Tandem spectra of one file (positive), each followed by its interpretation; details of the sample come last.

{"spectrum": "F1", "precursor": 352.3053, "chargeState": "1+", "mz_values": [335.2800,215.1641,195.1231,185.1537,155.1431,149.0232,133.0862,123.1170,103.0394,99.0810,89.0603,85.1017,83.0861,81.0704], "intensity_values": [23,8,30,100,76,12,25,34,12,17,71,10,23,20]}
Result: C18H42NO5+; most likely C18H38O5 as [M+NH4]+. No structure assigned. Retention time: 622 s.
Ranked candidates for C18H38O5 [M+NH4]+: 2-[2-[2-(2-decoxyethoxy)ethoxy]ethoxy]ethanol, CCCCCCCCCCOCCOCCOCCOCCO: 0.10; none of these: 0.90
Fragment ions: 335.2800: C18H39O5+ (NH3 lost); 195.1231: C8H19O5+; 185.1537: C11H21O2+; 155.1431: C10H19O+; 123.1170: C9H15+; 103.0394: C4H7O3+; 99.0810: C6H11O+; 85.1017: C6H13+; 83.0861: C6H11+; 81.0704: C6H9+

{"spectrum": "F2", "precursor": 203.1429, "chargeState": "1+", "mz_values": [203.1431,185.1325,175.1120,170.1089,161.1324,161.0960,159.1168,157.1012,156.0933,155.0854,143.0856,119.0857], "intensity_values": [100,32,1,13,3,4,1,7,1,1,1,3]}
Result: Ion formula C14H19O+; adduct and structure open. Retention time: 622 s.
Fragment ions: 203.1431: precursor; 185.1325: C14H17+ (H2O lost); 170.1089: C13H14+•; 161.1324: C12H17+ (C2H2O lost); 161.0960: C11H13O+ (C3H6 lost); 157.1012: C12H13+ (C2H6O lost); 155.0854: C12H11+ (C2H8O lost); 119.0857: C9H11+ (C5H8O lost)

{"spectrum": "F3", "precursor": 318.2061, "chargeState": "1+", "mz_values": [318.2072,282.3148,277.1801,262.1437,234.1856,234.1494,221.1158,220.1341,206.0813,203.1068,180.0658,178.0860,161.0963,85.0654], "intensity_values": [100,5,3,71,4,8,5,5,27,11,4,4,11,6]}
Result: Ion formula C19H28NO3+; adduct and structure open. Retention time: 623 s.
Fragment ions: 318.2072: precursor; 277.1801: C17H25O3+ (C2H3N lost); 262.1437: C15H20NO3+ (C4H8 lost); 234.1856: C15H24NO+ (C4H4O2 lost); 234.1494: C14H20NO2+ (C5H8O lost); 220.1341: C13H18NO2+ (C6H10O lost); 206.0813: C11H12NO3+; 203.1068: C13H15O2+; 180.0658: C9H10NO3+; 178.0860: C10H12NO2+; 161.0963: C11H13O+; 85.0654: C5H9O+

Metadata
Source given for the study: environmental samples
Instrument: Q Exactive
Preparation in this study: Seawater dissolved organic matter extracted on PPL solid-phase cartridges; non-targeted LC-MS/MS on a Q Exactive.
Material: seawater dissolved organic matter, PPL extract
Extract: PPL solid-phase extraction
Setting: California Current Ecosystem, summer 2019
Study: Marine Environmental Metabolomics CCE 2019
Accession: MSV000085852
